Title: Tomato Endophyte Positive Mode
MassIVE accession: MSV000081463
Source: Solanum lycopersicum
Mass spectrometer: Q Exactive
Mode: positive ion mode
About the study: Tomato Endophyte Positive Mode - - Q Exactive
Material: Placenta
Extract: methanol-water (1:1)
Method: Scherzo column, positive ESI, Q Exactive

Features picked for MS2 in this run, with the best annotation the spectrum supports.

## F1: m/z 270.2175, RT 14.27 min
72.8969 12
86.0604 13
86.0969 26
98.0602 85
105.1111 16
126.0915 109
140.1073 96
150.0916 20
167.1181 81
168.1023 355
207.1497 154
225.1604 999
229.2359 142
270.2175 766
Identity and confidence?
Likely formula C14H27N3O2 ([M+H]+, ion C14H28N3O2+).

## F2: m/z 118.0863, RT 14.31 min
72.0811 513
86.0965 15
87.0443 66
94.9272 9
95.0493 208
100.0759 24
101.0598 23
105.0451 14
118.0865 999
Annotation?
Ion formula C5H12NO2+; adduct and structure open.

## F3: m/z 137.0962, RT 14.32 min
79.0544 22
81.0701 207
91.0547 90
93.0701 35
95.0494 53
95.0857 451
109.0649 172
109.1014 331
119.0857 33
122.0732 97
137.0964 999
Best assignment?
Ion formula C9H13O+; adduct and structure open.
Candidates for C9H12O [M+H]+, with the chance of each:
- 0.05 4-Ethyl-2-methylphenol, CCc1ccc(O)c(C)c1
- 0.04 2-Ethyl-6-methylphenol, CCc1cccc(C)c1O
- 0.04 Cc1ccc(C(C)O)cc1
- 0.03 2-Ethyl-4-methylphenol, CCc1cc(C)ccc1O
- 0.84 not listed

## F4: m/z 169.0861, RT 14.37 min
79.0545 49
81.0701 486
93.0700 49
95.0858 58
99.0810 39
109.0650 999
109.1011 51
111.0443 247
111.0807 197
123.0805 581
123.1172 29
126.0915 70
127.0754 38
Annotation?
Likely formula C9H12O3 ([M+H]+, ion C9H13O3+).
Candidates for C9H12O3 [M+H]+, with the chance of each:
- 0.40 3-methyl-2-(3-oxobutyl)-2H-furan-5-one, CC(=O)CCC1OC(=O)C=C1C
- 0.10 3,5-dimethyl-5-(2-oxopropyl)furan-2-one, CC(=O)CC1(C)C=C(C)C(=O)O1
- 0.05 CC(=O)CCC1=C(C)COC1=O (in silico)
- 0.45 not listed

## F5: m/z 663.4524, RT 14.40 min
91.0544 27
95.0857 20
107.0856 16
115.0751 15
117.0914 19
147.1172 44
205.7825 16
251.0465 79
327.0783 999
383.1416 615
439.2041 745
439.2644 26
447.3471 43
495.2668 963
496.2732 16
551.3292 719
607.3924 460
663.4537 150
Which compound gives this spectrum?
Unassigned.

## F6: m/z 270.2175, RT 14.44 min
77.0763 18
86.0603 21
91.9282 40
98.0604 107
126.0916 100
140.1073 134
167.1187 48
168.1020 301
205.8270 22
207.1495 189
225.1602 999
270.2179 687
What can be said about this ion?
Likely formula C14H27N3O2 ([M+H]+, ion C14H28N3O2+).

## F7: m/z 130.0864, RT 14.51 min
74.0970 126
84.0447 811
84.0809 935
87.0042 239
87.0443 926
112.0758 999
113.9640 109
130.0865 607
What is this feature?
Likely formula C6H11NO2 ([M+H]+, ion C6H12NO2+).

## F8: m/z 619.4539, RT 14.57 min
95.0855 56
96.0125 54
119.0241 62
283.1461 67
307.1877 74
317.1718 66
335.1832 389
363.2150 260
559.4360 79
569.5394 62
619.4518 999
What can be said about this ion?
Not annotated.

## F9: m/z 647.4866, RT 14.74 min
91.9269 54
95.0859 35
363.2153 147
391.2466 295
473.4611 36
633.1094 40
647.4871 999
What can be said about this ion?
Not annotated.

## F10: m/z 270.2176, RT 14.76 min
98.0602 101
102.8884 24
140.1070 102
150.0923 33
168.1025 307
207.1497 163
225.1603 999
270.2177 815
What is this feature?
Likely formula C14H27N3O2 ([M+H]+, ion C14H28N3O2+).

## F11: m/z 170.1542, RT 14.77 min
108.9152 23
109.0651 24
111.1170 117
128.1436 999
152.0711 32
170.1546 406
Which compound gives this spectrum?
Likely formula C10H19NO ([M+H]+, ion C10H20NO+).

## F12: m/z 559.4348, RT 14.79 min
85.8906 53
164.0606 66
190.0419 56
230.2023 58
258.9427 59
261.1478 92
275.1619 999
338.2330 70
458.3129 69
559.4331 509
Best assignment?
No annotation.

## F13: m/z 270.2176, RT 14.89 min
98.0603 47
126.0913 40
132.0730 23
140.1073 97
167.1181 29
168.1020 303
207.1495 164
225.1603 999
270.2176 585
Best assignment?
Likely formula C14H27N3O2 ([M+H]+, ion C14H28N3O2+).

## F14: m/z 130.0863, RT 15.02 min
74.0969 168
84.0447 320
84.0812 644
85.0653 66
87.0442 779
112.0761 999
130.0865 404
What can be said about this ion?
Likely formula C6H11NO2 ([M+H]+, ion C6H12NO2+).

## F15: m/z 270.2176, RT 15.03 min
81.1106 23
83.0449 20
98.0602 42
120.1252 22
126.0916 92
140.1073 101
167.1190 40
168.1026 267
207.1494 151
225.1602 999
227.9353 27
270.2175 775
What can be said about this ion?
Likely formula C14H27N3O2 ([M+H]+, ion C14H28N3O2+).

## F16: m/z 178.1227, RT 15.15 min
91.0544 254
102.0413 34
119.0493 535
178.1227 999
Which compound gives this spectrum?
Ion formula C11H16NO+; adduct and structure open.

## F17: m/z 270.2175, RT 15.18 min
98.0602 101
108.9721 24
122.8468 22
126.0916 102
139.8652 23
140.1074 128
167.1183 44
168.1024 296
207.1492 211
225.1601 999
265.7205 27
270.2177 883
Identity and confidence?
Likely formula C14H27N3O2 ([M+H]+, ion C14H28N3O2+).

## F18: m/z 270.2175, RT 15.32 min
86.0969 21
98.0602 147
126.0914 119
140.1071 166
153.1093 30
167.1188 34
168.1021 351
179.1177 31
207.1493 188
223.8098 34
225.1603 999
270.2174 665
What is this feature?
Likely formula C14H27N3O2 ([M+H]+, ion C14H28N3O2+).

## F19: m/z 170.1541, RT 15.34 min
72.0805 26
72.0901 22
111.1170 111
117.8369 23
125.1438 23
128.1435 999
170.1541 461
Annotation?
Likely formula C10H19NO ([M+H]+, ion C10H20NO+).

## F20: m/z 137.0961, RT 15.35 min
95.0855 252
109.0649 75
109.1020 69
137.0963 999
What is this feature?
Ion formula C9H13O+; adduct and structure open.
